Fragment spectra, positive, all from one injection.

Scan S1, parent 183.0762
137.0708 999 C7H9N2O+ (loss of CH2O2)
165.0662 579 C8H9N2O2+ (loss of H2O)
183.0758 562 C8H11N2O3+ (precursor)
92.0513 69
120.0462 65
109.0791 59
94.0656 51 C6H8N+ (loss of C2H3NO3)
65.0402 43
What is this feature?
C8H11N2O3+; most likely C8H10N2O3 as [M+H]+. No structure assigned. It comes off at 0.4 min.

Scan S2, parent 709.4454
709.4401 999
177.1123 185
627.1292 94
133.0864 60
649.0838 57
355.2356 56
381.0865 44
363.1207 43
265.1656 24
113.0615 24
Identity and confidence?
Unknown. It comes off at 0.4 min.

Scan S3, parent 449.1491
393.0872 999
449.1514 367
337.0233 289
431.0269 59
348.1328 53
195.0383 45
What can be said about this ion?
No annotation. It comes off at 0.5 min.

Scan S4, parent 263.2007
149.0957 999 C10H13O+
263.2013 646 C17H27O2+ (precursor)
245.1892 91 C17H25O+ (loss of H2O)
133.1003 88
147.1161 86
91.0547 86 C7H7+
119.0863 81 C9H11+
121.1018 69 C9H13+
245.1549 66
93.0717 62
Which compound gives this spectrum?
Ion formula C17H27O2+; adduct and structure open. It comes off at 0.6 min.

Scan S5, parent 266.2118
266.2121 999 C16H28NO2+ (precursor)
224.1636 336 C13H22NO2+ (loss of C3H6)
178.1585 159 C12H20N+ (loss of C4H8O2)
136.0761 141 C8H10NO+
206.1531 116 C13H20NO+ (loss of C3H8O)
118.0658 34 C8H8N+
94.0652 33 C6H8N+
108.0817 25 C7H10N+
150.1279 24 C10H16N+
122.0592 18
Best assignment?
Ion formula C16H28NO2+; adduct and structure open. It comes off at 0.8 min.

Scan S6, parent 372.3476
354.3376 999 C22H44NO2+ (loss of H2O)
372.3477 898 C22H46NO3+ (precursor)
314.1530 568
337.3090 375 C22H41O2+ (loss of H2O + NH3)
336.3258 374 C22H42NO+ (loss of 2 H2O)
356.0716 317
319.3007 227 C22H39O+ (loss of 2 H2O + NH3)
268.0008 215
97.1030 143
95.0865 140 C7H11+
What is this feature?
Ion formula C22H46NO3+; adduct and structure open. It comes off at 1.4 min.

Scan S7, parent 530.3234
389.3069 999 C25H41O3+
530.3289 945 C27H49NO7P+ (precursor)
512.3087 89
479.0475 86
489.2044 65
226.0751 59
161.0919 50
104.1031 40
Identity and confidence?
Lipid: LPE 22:4 (C27H48NO7P, [M+H]+). It comes off at 1.8 min.

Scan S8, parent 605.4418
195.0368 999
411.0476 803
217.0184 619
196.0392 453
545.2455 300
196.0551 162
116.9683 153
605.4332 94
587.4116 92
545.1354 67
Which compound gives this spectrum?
No confident match or formula. It comes off at 1.9 min.

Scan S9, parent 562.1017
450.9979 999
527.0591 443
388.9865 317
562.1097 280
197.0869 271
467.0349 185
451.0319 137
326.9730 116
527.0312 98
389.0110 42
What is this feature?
Unknown. It comes off at 2.3 min.

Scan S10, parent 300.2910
300.2891 999 C18H38NO2+ (precursor)
282.2785 573 C18H36NO+ (loss of H2O)
283.2623 189 C18H35O2+ (loss of NH3)
62.0629 133
259.0671 107
283.1763 82
252.2709 81
283.1902 75
282.0567 46
214.9524 45
What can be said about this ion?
Ion formula C18H38NO2+; adduct and structure open. It comes off at 2.3 min.

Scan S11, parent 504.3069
504.3065 999 C23H48NNaO7P+ (precursor)
461.2652 685 C21H43NaO7P+ (loss of C2H5N)
443.2557 109 C21H41NaO6P+ (loss of C2H7NO)
341.3039 98 C21H41O3+
381.2968 53 C21H42NaO4+
What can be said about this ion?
LPE 18:0, C23H48NO7P, [M+Na]+ (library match). Compound class: lysophosphatidylethanolamine. It comes off at 2.5 min.

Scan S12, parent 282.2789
282.2796 999 C18H36NO+ (precursor)
265.2528 136 C18H33O+ (loss of NH3)
247.2412 119 C18H31+ (loss of H2O + NH3)
180.9784 53
69.0718 49
135.1162 47 C10H15+
55.0577 38
83.0871 38
121.1018 36 C9H13+
97.1012 35 C7H13+
What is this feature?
Ion formula C18H36NO+; adduct and structure open. It comes off at 2.7 min.

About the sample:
Study organism: Homo sapiens/Rattus norvegicus
Run details: method: QTOF positive mode
Data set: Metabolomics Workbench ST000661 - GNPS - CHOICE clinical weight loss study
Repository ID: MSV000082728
